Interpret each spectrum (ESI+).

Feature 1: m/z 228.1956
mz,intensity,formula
55.0549,19,C4H7+
67.0549,28,C5H7+
69.0704,25,C5H9+
81.0703,43,C6H9+
83.0859,52,C6H11+
93.0701,14,C7H9+
95.0859,100,C7H11+
97.1016,35,C7H13+
99.0808,26,C6H11O+
105.9429,17,
109.1013,71,C8H13+
119.0856,17,C9H11+
133.1010,19,C10H13+ (loss of C3H13NO2)
175.1479,49,C13H19+ (loss of 2 H2O + NH3)
The ion is C13H26NO2+. Likely class: Fatty Acyls. Eluted at 37.4 min.

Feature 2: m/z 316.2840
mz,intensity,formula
58.0658,32,C3H8N+
84.9599,15,
99.0806,20,C6H11O+
102.0918,18,C5H12NO+
128.1068,13,C7H14NO+
128.1432,100,C8H18N+
170.1540,29,C10H20NO+
198.2213,51,C13H28N+
212.2003,26,C13H26NO+
242.2471,49,C15H32NO+ (loss of C3H6O2)
243.2501,13,
256.2264,32,C15H30NO2+ (loss of C3H8O)
287.0536,20,
316.2838,14,precursor
The ion is C18H38NO3+. Eluted at 37.4 min.

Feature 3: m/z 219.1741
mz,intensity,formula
57.0704,1,C4H9+
69.0704,1,C5H9+
107.0855,1,C8H11+
121.1008,1,C9H13+ (loss of C6H10O)
128.9505,1,
133.1010,1,C10H13+ (loss of C5H10O)
155.0698,1,
161.0956,1,C11H13O+ (loss of C4H10)
161.1322,1,C12H17+ (loss of C3H6O)
176.9715,2,
203.1426,11,C14H19O+ (loss of CH4)
204.1464,2,
205.1583,1,C14H21O+ (loss of CH2)
219.1739,100,precursor
The ion is C15H23O+. Eluted at 37.4 min.
Candidates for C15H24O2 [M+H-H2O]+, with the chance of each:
  3,5-Di-tert-butyl-4-hydroxybenzyl alcohol, CC(C)(C)c1cc(CO)cc(C(C)(C)C)c1O (29%)
  2,6-di-tert-butyl-4-methoxyphenol, COc1cc(C(C)(C)C)c(O)c(C(C)(C)C)c1 (5%)
  something else (66%)

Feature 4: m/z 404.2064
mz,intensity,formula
69.0340,12,C4H5O+
81.0337,3,
85.0287,4,
87.0443,4,
93.0702,4,C7H9+
105.0700,100,C8H9+
106.0735,9,
111.0442,6,C6H7O2+
119.0492,13,C8H7O+
121.0648,48,C8H9O+
122.0680,5,
129.0182,3,
129.0546,8,C6H9O3+
147.0650,7,C6H11O4+
Likely formula C22H26O6 ([M+NH4]+, ion C22H30NO6+). Eluted at 37.5 min.
Candidates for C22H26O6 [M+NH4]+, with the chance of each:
  Cc1ccc(C2OC3COC(c4ccc(C)cc4)OC3C(C(O)CO)O2)cc1 (47%)
  Cc1ccc(C2OCC(C(O)C(O)C3COC(c4ccc(C)cc4)O3)O2)cc1 (9%)
  Cc1ccccc1C1OC2COC(c3ccccc3C)OC2C(C(O)CO)O1 (4%)
  Cc1ccc(C2OCC(C3OC(c4ccc(C)cc4)OC3C(O)CO)O2)cc1 (3%)
  something else (37%)

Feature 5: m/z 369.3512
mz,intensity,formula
81.0703,44,C6H9+
83.0860,24,C6H11+
95.0859,42,C7H11+
105.0700,100,C8H9+
109.1014,48,C8H13+
121.1011,22,C9H13+
123.1170,30,C9H15+
135.1167,44,C10H15+
137.0596,29,
147.1165,61,C11H15+
149.1320,23,C11H17+
161.1321,50,C12H17+
175.1479,25,C13H19+
369.3513,33,precursor
The ion is C27H45+. Likely class: Steroids and steroid derivatives. Eluted at 37.5 min.

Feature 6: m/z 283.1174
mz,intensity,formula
69.0340,6,C4H5O+
81.0340,3,
83.0497,4,
89.0602,5,C4H9O2+
95.0858,2,
99.0807,5,C6H11O+
111.0442,3,
119.0491,100,C8H7O+
120.0525,11,
129.0547,3,
137.0596,3,
237.9081,2,
251.1063,3,
Likely formula C14H18O6 ([M+H]+, ion C14H19O6+). Eluted at 37.5 min.

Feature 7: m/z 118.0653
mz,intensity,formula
53.0393,12,C4H5+ (loss of C4H3N)
56.9655,19,
58.0658,11,
59.0736,12,
65.0392,6,C5H5+ (loss of C3H3N)
72.0449,36,
72.0813,11,
91.0546,100,C7H7+ (loss of HCN)
92.9992,9,
95.0494,9,
97.0078,7,
100.1123,10,
109.0649,10,
118.0649,38,precursor
The ion is C8H8N+. Eluted at 37.5 min.

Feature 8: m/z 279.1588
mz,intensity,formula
57.0706,19,C4H9+
60.0814,4,
81.0702,4,
95.0857,4,
119.0491,12,C8H7O+
149.0231,100,C8H5O3+
150.0264,8,
174.9005,4,
192.9110,6,
219.1739,49,
220.1771,8,
229.1855,4,
249.0903,31,
250.0941,5,
Likely formula C16H22O4 ([M+H]+, ion C16H23O4+). Likely class: Benzene and substituted derivatives. Eluted at 37.6 min.
Candidates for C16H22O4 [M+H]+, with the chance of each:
  Dibutyl phthalate, CCCCOC(=O)c1ccccc1C(=O)OCCCC (18%)
  Diisobutyl phthalate, CC(C)COC(=O)c1ccccc1C(=O)OCC(C)C (6%)
  MEHP, CCCCC(CC)COC(=O)c1ccccc1C(=O)O (3%)
  something else (73%)

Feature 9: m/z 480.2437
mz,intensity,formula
59.0498,2,
69.0340,100,C4H5O+
70.0373,4,
85.0288,2,
87.0444,13,C4H7O2+
101.0598,8,C5H9O2+
119.0699,7,C5H11O3+
155.0700,33,C8H11O3+
173.0804,8,C8H13O4+
205.1066,4,C9H17O5+
303.0494,15,
304.0523,4,
Likely formula C21H34O11 ([M+NH4]+, ion C21H38NO11+). Likely class: Carboxylic acids and derivatives. Eluted at 37.6 min.
Candidates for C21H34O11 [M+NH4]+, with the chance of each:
  COC(=O)CC(C)OC(=O)CC(C)OC(=O)CC(C)OC(=O)CC(C)OC(=O)CC(C)O (in silico) (20%)
  something else (80%)

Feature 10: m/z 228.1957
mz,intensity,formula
55.0549,16,C4H7+
67.0548,29,C5H7+
69.0704,25,C5H9+
81.0703,39,C6H9+
83.0859,53,C6H11+
93.0702,12,C7H9+
95.0858,100,C7H11+
97.1015,30,C7H13+
99.0807,21,C6H11O+
105.9429,14,
109.1013,69,C8H13+
119.0856,16,C9H11+
133.1011,21,C10H13+ (loss of C3H13NO2)
175.1477,50,C13H19+ (loss of 2 H2O + NH3)
The ion is C13H26NO2+. Eluted at 37.6 min.

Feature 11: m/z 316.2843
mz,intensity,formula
58.0658,32,C3H8N+
99.0805,12,C6H11O+
114.1275,15,C7H16N+
128.1433,100,C8H18N+
170.1535,11,C10H20NO+
198.2211,65,C13H28N+
212.2000,12,
228.2316,76,C14H30NO+ (loss of C4H8O2)
229.2355,11,
242.2467,37,
256.2267,15,C15H30NO2+ (loss of C3H8O)
270.2424,11,C16H32NO2+ (loss of C2H6O)
272.2576,30,
316.2838,21,precursor
The ion is C18H38NO3+. Eluted at 37.6 min.

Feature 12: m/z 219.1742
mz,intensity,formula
57.0705,1,C4H9+
95.0857,1,C7H11+
119.0855,1,C9H11+
121.1008,1,C9H13+ (loss of C6H10O)
128.9506,1,
135.9259,1,
155.0701,1,
159.1165,1,C12H15+ (loss of C3H8O)
161.1322,1,C12H17+ (loss of C3H6O)
176.9718,1,
203.1427,11,C14H19O+ (loss of CH4)
204.1464,2,
205.1591,1,C14H21O+ (loss of CH2)
219.1738,100,precursor
The ion is C15H23O+. Eluted at 37.6 min.
Candidates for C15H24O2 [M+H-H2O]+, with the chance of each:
  3,5-Di-tert-butyl-4-hydroxybenzyl alcohol, CC(C)(C)c1cc(CO)cc(C(C)(C)C)c1O (29%)
  2,6-di-tert-butyl-4-methoxyphenol, COc1cc(C(C)(C)C)c(O)c(C(C)(C)C)c1 (5%)
  something else (66%)

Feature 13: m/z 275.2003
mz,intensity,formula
57.0706,36,C4H9+
81.0703,35,C6H9+
105.0700,65,C8H9+
119.0858,49,C9H11+
121.0646,37,C8H9O+
133.1010,86,C10H13+
145.1008,31,C11H13+
147.1166,46,C11H15+
159.1162,37,C12H15+
162.0432,62,
210.9506,33,
235.1686,100,C15H23O2+ (loss of C3H4)
256.2620,51,
275.1998,84,precursor
The ion is C18H27O2+. Eluted at 37.6 min.

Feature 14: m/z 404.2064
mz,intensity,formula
69.0341,12,C4H5O+
83.0496,4,
85.0287,3,
87.0442,3,
93.0702,4,C7H9+
105.0700,100,C8H9+
106.0734,10,
111.0442,6,C6H7O2+
119.0491,16,C8H7O+
121.0648,48,C8H9O+
122.0680,5,
129.0182,4,
129.0545,10,C6H9O3+
147.0648,7,C6H11O4+
Likely formula C22H26O6 ([M+NH4]+, ion C22H30NO6+). Eluted at 37.7 min.
Candidates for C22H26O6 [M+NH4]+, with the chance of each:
  Cc1ccc(C2OC3COC(c4ccc(C)cc4)OC3C(C(O)CO)O2)cc1 (47%)
  Cc1ccc(C2OCC(C(O)C(O)C3COC(c4ccc(C)cc4)O3)O2)cc1 (9%)
  Cc1ccccc1C1OC2COC(c3ccccc3C)OC2C(C(O)CO)O1 (4%)
  Cc1ccc(C2OCC(C3OC(c4ccc(C)cc4)OC3C(O)CO)O2)cc1 (3%)
  something else (37%)

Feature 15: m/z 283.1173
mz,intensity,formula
69.0341,5,C4H5O+
81.0340,3,
83.0496,3,
89.0600,4,
93.0702,2,
99.0806,3,
111.0442,2,
119.0491,100,C8H7O+
120.0524,10,
129.0544,2,
137.0594,2,
231.8993,2,
Likely formula C14H18O6 ([M+H]+, ion C14H19O6+). Eluted at 37.7 min.

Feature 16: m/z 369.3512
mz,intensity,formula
81.0703,33,C6H9+
83.0861,19,C6H11+
95.0858,43,C7H11+
105.0701,100,C8H9+
109.1012,40,C8H13+
121.1012,17,C9H13+
123.1170,27,C9H15+
135.1166,33,C10H15+
147.1165,54,C11H15+
149.1325,17,C11H17+
161.1321,41,C12H17+
175.1479,20,C13H19+
215.1784,15,
369.3503,33,precursor
The ion is C27H45+. Likely class: Steroids and steroid derivatives. Eluted at 37.7 min.

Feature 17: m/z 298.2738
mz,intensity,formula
84.9601,17,
99.0808,72,C6H11O+
142.1224,33,C8H16NO+
198.2206,17,
212.2004,100,C13H26NO+ (loss of C5H10O)
213.2042,18,
214.9168,17,
232.9276,40,
250.9384,15,
256.2624,26,
265.1212,14,
266.1248,12,
282.2786,19,
298.2742,30,precursor
The ion is C18H36NO2+. Eluted at 37.7 min.

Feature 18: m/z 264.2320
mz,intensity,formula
69.0341,7,C4H5O+
81.0702,3,
83.0495,3,
101.9501,11,
119.0490,16,C8H7O+
119.9604,3,
129.0537,4,
142.9761,7,
160.9866,15,
195.0914,3,
219.1739,100,C15H23O+ (loss of C2H7N)
220.1774,21,
225.0422,7,
249.0903,4,
The ion is C17H30NO+. Eluted at 37.7 min.

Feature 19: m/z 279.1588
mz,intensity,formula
57.0706,20,C4H9+
71.0860,3,
81.0703,4,
84.9602,4,
95.0861,4,C7H11+
119.0492,13,C8H7O+
149.0231,100,C8H5O3+
150.0266,10,
174.9005,5,
192.9108,7,
219.1740,42,
220.1769,8,
235.0747,3,
249.0906,31,
Likely formula C16H22O4 ([M+H]+, ion C16H23O4+). Likely class: Benzene and substituted derivatives. Eluted at 37.7 min.
Candidates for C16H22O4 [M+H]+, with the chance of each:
  Dibutyl phthalate, CCCCOC(=O)c1ccccc1C(=O)OCCCC (18%)
  Diisobutyl phthalate, CC(C)COC(=O)c1ccccc1C(=O)OCC(C)C (6%)
  MEHP, CCCCC(CC)COC(=O)c1ccccc1C(=O)O (3%)
  something else (73%)

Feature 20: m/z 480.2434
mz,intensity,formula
59.0496,2,
69.0341,100,C4H5O+
70.0373,2,
85.0286,3,
87.0445,16,C4H7O2+
89.0599,2,
97.0649,3,
101.0598,6,C5H9O2+
119.0706,8,C5H11O3+
155.0700,28,C8H11O3+
173.0807,10,C8H13O4+
205.1069,3,
303.0501,11,
Likely formula C21H34O11 ([M+NH4]+, ion C21H38NO11+). Eluted at 37.7 min.
Candidates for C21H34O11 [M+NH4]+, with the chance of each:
  COC(=O)CC(C)OC(=O)CC(C)OC(=O)CC(C)OC(=O)CC(C)OC(=O)CC(C)O (in silico) (20%)
  something else (80%)

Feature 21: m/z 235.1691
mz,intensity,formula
56.9653,5,
57.0706,17,C4H9+
81.0704,5,C6H9+
93.0702,17,C7H9+
95.0858,6,C7H11+
107.0855,4,C8H11+
109.1009,4,C8H13+
121.0647,9,C8H9O+
121.1012,6,C9H13+
163.0751,4,C10H11O2+ (loss of C5H12)
171.0320,4,
179.1062,23,C11H15O2+ (loss of C4H8)
217.1583,4,C15H21O+ (loss of H2O)
235.1686,100,precursor
Likely formula C15H22O2 ([M+H]+, ion C15H23O2+). Eluted at 37.7 min.
Candidates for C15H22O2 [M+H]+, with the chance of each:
  3,5-Ditert-butyl-4-hydroxybenzaldehyde, CC(C)(C)c1cc(C=O)cc(C(C)(C)C)c1O (27%)
  3,5-Di-tert-butylsalicylaldehyde, CC(C)(C)c1cc(C=O)c(O)c(C(C)(C)C)c1 (8%)
  3,5-Di-tert-butylbenzoic acid, CC(C)(C)c1cc(C(=O)O)cc(C(C)(C)C)c1 (3%)
  something else (62%)

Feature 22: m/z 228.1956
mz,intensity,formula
55.0549,17,C4H7+
67.0548,28,C5H7+
69.0705,22,C5H9+
81.0703,42,C6H9+
83.0859,47,C6H11+
93.0702,14,C7H9+
95.0858,100,C7H11+
97.1015,29,C7H13+
99.0807,18,C6H11O+
109.1013,70,C8H13+
119.0855,18,C9H11+
133.1010,20,C10H13+ (loss of C3H13NO2)
175.1478,48,C13H19+ (loss of 2 H2O + NH3)
193.1586,14,C13H21O+ (loss of H2O + NH3)
The ion is C13H26NO2+. Eluted at 37.8 min.

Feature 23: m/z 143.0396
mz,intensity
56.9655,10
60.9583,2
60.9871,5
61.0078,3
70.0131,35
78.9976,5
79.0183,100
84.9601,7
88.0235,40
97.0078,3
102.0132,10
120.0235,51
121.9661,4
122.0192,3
Unassigned. Eluted at 37.8 min.

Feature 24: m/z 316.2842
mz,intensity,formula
58.0658,42,C3H8N+
84.9600,17,
99.0807,19,C6H11O+
102.0914,26,C5H12NO+
128.1432,100,C8H18N+
184.1693,17,C11H22NO+
198.2214,76,C13H28N+
212.2014,29,C13H26NO+
228.2314,69,
237.9084,22,
242.2470,67,
270.2422,36,C16H32NO2+ (loss of C2H6O)
271.0850,32,
316.2831,26,precursor
The ion is C18H38NO3+. Eluted at 37.8 min.

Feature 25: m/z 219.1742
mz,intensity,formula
57.0704,1,C4H9+
92.0498,2,
109.1010,1,C8H13+
119.0854,1,C9H11+
121.1010,1,C9H13+ (loss of C6H10O)
128.9504,1,
155.0699,1,
161.1320,1,C12H17+ (loss of C3H6O)
176.9712,1,
203.1427,11,C14H19O+ (loss of CH4)
204.1460,2,
205.1591,1,C14H21O+ (loss of CH2)
216.9842,1,
219.1738,100,precursor
The ion is C15H23O+. Eluted at 37.8 min.
Candidates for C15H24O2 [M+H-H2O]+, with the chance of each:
  3,5-Di-tert-butyl-4-hydroxybenzyl alcohol, CC(C)(C)c1cc(CO)cc(C(C)(C)C)c1O (29%)
  2,6-di-tert-butyl-4-methoxyphenol, COc1cc(C(C)(C)C)c(O)c(C(C)(C)C)c1 (5%)
  something else (66%)

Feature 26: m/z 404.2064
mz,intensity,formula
69.0341,14,C4H5O+
81.0340,4,
83.0497,4,
85.0287,4,
87.0444,3,
93.0702,5,C7H9+
105.0701,100,C8H9+
106.0733,9,
111.0441,5,C6H7O2+
119.0492,15,C8H7O+
121.0648,49,C8H9O+
122.0682,5,
129.0545,9,C6H9O3+
147.0648,8,C6H11O4+
The ion is C22H30NO6+. Eluted at 37.8 min.

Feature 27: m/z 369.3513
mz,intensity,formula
81.0703,40,C6H9+
83.0859,24,C6H11+
95.0858,32,C7H11+
97.1014,18,C7H13+
105.0700,100,C8H9+
109.1014,45,C8H13+
121.1012,17,C9H13+
123.1166,23,C9H15+
135.1167,38,C10H15+
147.1166,56,C11H15+
149.1326,20,C11H17+
161.1323,43,C12H17+
175.1477,19,C13H19+
369.3502,31,precursor
The ion is C27H45+. Eluted at 37.9 min.

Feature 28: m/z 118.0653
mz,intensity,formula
53.0393,15,C4H5+ (loss of C4H3N)
56.9655,16,
58.0658,9,
59.0736,13,
65.0392,7,C5H5+ (loss of C3H3N)
72.0449,30,
72.0813,6,
91.0546,100,C7H7+ (loss of HCN)
92.9993,13,
95.0495,10,
97.0077,7,
100.1123,11,
109.0649,10,
118.0649,41,precursor
The ion is C8H8N+. Eluted at 37.9 min.

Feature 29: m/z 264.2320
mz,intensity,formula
69.0341,5,C4H5O+
83.0496,4,C5H7O+
95.0861,5,C7H11+
101.9501,13,
119.0491,17,C8H7O+
119.9601,4,
129.0542,5,
142.9762,10,
160.9866,14,
216.9842,4,
219.1738,100,C15H23O+ (loss of C2H7N)
220.1772,17,
223.0632,4,
225.0423,15,
The ion is C17H30NO+. Eluted at 37.9 min.

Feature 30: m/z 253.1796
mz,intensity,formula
57.0705,100,C4H9+
84.9600,15,
98.9844,95,
109.1012,26,C8H13+
118.0652,28,
119.0489,18,C8H7O+
121.0647,85,C8H9O+
141.0542,36,C7H9O3+
153.0380,20,
162.0433,80,
171.0485,18,
195.1376,47,C12H19O2+ (loss of C3H6O)
197.1167,64,C11H17O3+ (loss of C4H8)
212.1179,50,
Likely formula C15H24O3 ([M+H]+, ion C15H25O3+). Eluted at 37.9 min.

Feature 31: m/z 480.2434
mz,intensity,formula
59.0496,2,
69.0340,100,C4H5O+
70.0374,2,
87.0444,15,C4H7O2+
101.0597,6,C5H9O2+
119.0701,7,C5H11O3+
155.0698,28,C8H11O3+
173.0804,7,C8H13O4+
187.0955,2,
200.2364,3,
205.1067,4,C9H17O5+
303.0500,12,
304.0527,3,
Likely formula C21H34O11 ([M+NH4]+, ion C21H38NO11+). Likely class: Carboxylic acids and derivatives. Eluted at 37.9 min.
Candidates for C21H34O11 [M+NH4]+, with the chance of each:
  COC(=O)CC(C)OC(=O)CC(C)OC(=O)CC(C)OC(=O)CC(C)OC(=O)CC(C)O (in silico) (20%)
  something else (80%)

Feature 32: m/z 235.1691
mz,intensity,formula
56.9654,5,
57.0706,20,C4H9+
81.0703,7,C6H9+
84.9599,4,
93.0703,6,C7H9+
95.0856,5,C7H11+
98.9755,3,
105.0698,3,C8H9+
107.0856,5,C8H11+
113.9637,4,
121.0648,13,C8H9O+
121.1010,6,C9H13+
179.1061,22,C11H15O2+ (loss of C4H8)
235.1686,100,precursor
Likely formula C15H22O2 ([M+H]+, ion C15H23O2+). Eluted at 37.9 min.
Candidates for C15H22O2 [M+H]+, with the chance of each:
  3,5-Ditert-butyl-4-hydroxybenzaldehyde, CC(C)(C)c1cc(C=O)cc(C(C)(C)C)c1O (22%)
  3,5-Di-tert-butylsalicylaldehyde, CC(C)(C)c1cc(C=O)c(O)c(C(C)(C)C)c1 (9%)
  something else (69%)

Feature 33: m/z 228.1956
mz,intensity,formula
55.0549,18,C4H7+
67.0548,29,C5H7+
69.0704,27,C5H9+
81.0703,42,C6H9+
83.0859,53,C6H11+
95.0858,100,C7H11+
97.1014,32,C7H13+
99.0808,18,C6H11O+
100.1123,17,C6H14N+
109.1013,65,C8H13+
119.0856,19,C9H11+
133.1009,18,C10H13+ (loss of C3H13NO2)
175.1477,50,C13H19+ (loss of 2 H2O + NH3)
226.1989,44,
The ion is C13H26NO2+. Eluted at 38.0 min.

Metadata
Organism: Nelumbo nucifera
Mass spectrometer: Q Exactive
Study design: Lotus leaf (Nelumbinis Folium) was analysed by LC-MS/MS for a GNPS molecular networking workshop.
Material: leaf
Method: Q Exactive
Data set: Workshop molecular network
